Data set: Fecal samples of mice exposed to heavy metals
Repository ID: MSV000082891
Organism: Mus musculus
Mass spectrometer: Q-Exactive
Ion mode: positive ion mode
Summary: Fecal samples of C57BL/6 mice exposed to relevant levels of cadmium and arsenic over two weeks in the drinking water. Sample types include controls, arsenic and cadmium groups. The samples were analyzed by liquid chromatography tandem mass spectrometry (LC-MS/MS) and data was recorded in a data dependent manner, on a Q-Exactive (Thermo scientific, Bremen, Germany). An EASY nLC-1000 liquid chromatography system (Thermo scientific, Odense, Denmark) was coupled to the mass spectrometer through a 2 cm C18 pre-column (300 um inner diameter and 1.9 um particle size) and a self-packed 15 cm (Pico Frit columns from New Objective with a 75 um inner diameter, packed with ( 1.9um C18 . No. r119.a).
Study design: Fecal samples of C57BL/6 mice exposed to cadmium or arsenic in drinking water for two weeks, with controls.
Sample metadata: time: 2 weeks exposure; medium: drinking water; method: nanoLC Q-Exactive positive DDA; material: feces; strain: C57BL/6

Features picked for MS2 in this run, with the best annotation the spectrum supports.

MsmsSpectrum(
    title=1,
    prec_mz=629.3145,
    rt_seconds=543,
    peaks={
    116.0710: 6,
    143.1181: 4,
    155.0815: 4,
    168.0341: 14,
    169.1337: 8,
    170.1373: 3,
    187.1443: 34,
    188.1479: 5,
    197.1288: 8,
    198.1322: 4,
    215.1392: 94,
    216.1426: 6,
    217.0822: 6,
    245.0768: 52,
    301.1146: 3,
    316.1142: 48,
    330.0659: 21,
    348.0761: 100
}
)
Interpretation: Unknown.

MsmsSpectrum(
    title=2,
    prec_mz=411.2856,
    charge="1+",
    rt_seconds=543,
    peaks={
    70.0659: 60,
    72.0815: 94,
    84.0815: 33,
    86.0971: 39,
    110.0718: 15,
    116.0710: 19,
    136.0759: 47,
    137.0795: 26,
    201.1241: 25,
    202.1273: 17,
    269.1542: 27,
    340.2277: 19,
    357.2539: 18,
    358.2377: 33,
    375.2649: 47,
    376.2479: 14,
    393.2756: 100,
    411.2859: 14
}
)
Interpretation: Ion formula C22H39N2O5+; adduct and structure open. (p = 0.96).
Peaks: 411.2859: C22H39N2O5+ precursor; 393.2756: C22H37N2O4+ loss of H2O; 376.2479: C22H34NO4+ loss of H2O + NH3; 375.2649: C22H35N2O3+ loss of 2 H2O; 358.2377: C22H32NO3+ loss of 2 H2O + NH3; 357.2539: C22H33N2O2+ loss of 3 H2O; 340.2277: C22H30NO2+ loss of H9NO3; 201.1241: C9H17N2O3+; 136.0759: C8H10NO+; 116.0710: C5H10NO2+; 86.0971: C5H12N+; 84.0815: C5H10N+; 72.0815: C4H10N+; 70.0659: C4H8N+

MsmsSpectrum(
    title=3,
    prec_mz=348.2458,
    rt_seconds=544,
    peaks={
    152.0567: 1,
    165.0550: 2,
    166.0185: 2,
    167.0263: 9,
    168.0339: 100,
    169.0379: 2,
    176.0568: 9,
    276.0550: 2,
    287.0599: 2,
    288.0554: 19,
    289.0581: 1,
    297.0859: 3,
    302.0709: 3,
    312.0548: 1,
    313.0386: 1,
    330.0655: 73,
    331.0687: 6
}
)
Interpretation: No annotation.

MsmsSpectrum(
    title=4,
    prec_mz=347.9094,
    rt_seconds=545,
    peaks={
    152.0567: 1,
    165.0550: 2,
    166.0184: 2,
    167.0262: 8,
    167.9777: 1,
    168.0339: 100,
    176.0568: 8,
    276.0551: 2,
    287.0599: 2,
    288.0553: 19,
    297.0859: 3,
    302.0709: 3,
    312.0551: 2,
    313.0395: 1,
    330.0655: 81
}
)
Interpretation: Unknown.

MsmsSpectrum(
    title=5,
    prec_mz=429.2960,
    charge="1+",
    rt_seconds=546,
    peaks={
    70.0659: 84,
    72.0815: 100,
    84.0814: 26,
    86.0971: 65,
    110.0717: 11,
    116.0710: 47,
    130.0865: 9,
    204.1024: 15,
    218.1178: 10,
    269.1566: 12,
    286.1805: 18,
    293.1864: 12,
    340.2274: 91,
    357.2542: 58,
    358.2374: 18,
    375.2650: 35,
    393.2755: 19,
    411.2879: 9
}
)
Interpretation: Likely formula C22H40N2O6 ([M+H]+, ion C22H41N2O6+). (p = 0.91).
Peaks: 411.2879: C22H39N2O5+ loss of H2O; 393.2755: C22H37N2O4+ loss of 2 H2O; 375.2650: C22H35N2O3+ loss of 3 H2O; 358.2374: C22H32NO3+ loss of H9NO3; 357.2542: C22H33N2O2+ loss of H8O4; 340.2274: C22H30NO2+ loss of H11NO4; 218.1178: C13H16NO2+; 204.1024: C12H14NO2+; 130.0865: C6H12NO2+; 116.0710: C5H10NO2+; 86.0971: C5H12N+; 84.0814: C5H10N+; 72.0815: C4H10N+; 70.0659: C4H8N+

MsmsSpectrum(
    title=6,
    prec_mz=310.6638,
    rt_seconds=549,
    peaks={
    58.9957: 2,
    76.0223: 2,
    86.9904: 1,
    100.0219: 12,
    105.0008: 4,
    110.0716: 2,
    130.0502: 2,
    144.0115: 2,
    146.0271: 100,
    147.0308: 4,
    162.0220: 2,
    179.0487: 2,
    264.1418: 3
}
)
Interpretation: Not annotated.

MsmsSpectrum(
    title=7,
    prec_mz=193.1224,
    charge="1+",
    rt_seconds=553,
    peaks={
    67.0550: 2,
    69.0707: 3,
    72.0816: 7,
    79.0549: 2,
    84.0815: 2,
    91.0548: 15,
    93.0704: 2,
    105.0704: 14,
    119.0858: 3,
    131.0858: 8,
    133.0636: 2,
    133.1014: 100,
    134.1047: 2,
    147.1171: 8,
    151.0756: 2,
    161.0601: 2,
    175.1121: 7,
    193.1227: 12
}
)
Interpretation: Ion formula C12H17O2+; adduct and structure open. (p = 1.00).
Possible structures for C12H16O2 [M+H]+ (probability): CC(=O)OC1CC2CC1C1CC=CC21, p=0.21; C=C(C)C1C=CC2(C)OC(=O)CC2C1, p=0.06; other, p=0.73
Peaks: 193.1227: C12H17O2+ precursor; 175.1121: C12H15O+ loss of H2O; 147.1171: C11H15+ loss of CH2O2; 133.1014: C10H13+ loss of C2H4O2; 131.0858: C10H11+ loss of C2H6O2; 105.0704: C8H9+ loss of C4H8O2; 91.0548: C7H7+

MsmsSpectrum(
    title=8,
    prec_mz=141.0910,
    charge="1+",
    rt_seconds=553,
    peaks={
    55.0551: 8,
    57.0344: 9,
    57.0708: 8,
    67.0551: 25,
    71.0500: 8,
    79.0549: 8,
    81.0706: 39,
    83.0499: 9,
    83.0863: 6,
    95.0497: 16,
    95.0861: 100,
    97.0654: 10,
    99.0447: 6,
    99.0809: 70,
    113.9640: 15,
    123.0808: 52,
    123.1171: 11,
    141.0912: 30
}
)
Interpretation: Likely formula C8H12O2 ([M+H]+, ion C8H13O2+). (p = 0.82).
Peaks: 141.0912: C8H13O2+ precursor; 123.0808: C8H11O+ loss of H2O; 99.0809: C6H11O+ loss of C2H2O; 99.0447: C5H7O2+ loss of C3H6; 97.0654: C6H9O+ loss of C2H4O; 95.0861: C7H11+ loss of CH2O2; 95.0497: C6H7O+ loss of C2H6O; 83.0863: C6H11+ loss of C2H2O2; 83.0499: C5H7O+ loss of C3H6O; 81.0706: C6H9+ loss of C2H4O2; 79.0549: C6H7+ loss of C2H6O2; 71.0500: C4H7O+ loss of C4H6O; 67.0551: C5H7+ loss of C3H6O2; 57.0708: C4H9+ loss of C4H4O2; 57.0344: C3H5O+ loss of C5H8O; 55.0551: C4H7+ loss of C4H6O2
